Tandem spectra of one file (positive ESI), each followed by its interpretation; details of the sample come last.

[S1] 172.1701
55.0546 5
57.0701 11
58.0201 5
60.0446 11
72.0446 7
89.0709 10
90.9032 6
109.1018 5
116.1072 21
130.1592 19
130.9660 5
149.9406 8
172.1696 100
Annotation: Ion C10H22NO+, likely [M+H]+ of C10H21NO; structure open. Likely class: Carboxylic acids and derivatives. Estimated probability 0.97. It comes off at 6.2 min.
Candidates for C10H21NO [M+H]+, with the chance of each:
- N,N-Dibutylacetamide, CCCCN(CCCC)C(C)=O, p=0.50
- something else, p=0.50

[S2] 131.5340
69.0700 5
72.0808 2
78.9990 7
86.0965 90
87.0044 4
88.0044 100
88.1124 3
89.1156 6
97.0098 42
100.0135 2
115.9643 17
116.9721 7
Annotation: Unknown. It comes off at 7.3 min.

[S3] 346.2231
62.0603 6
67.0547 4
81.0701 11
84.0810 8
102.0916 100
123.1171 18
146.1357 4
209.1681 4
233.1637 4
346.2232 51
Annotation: Ion C17H32NO6+, likely [M+H]+ of C17H31NO6; structure open. Estimated probability 0.98. It comes off at 3.3 min.
Candidates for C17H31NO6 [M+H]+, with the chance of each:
- CC1(C)CC(OC(=O)CCC(=O)OCCO)CC(C)(C)N1CCO (in silico), p=0.16
- CC1(C)CC(OCCOC(=O)CCC(=O)O)CC(C)(C)N1CCO (in silico), p=0.05
- something else, p=0.79

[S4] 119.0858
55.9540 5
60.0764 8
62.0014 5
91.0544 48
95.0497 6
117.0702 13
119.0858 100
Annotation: The ion is C9H11+. Estimated probability 1.00. It comes off at 6.7 min.

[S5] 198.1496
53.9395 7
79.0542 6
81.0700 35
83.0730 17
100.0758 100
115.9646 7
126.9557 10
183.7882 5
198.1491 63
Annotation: The ion is C11H20NO2+. Estimated probability 0.99. It comes off at 5.1 min.

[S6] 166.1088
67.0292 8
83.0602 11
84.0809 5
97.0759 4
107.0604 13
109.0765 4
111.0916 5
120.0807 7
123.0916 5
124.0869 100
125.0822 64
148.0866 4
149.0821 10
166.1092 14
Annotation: The ion is C7H12N5+. Estimated probability 1.00. It comes off at 9.8 min.

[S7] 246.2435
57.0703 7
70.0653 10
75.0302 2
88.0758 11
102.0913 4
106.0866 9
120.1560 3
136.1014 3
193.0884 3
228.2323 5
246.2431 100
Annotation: The ion is C14H32NO2+. Estimated probability 1.00. It comes off at 5.5 min.

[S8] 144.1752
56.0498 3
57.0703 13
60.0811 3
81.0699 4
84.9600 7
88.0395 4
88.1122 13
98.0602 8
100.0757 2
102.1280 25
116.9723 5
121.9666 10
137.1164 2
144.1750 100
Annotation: Ion C9H22N+, likely [M+H]+ of C9H21N; structure open. Estimated probability 0.96. It comes off at 3.3 min.
Candidates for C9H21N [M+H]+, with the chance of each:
- Tripropylamine, CCCN(CCC)CCC, p=0.47
- N-butyl-N-methylbutan-1-amine, CCCCN(C)CCCC, p=0.05
- something else, p=0.48

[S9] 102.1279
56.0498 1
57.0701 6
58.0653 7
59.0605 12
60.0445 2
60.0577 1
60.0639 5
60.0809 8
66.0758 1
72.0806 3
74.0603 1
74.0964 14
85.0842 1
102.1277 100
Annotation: The ion is C6H16N+. Estimated probability 1.00. It comes off at 9.0 min.

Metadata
MS platform: Q Exactive
Study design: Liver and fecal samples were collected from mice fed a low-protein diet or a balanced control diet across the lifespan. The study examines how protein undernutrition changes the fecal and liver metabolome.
Run type: blank
Project: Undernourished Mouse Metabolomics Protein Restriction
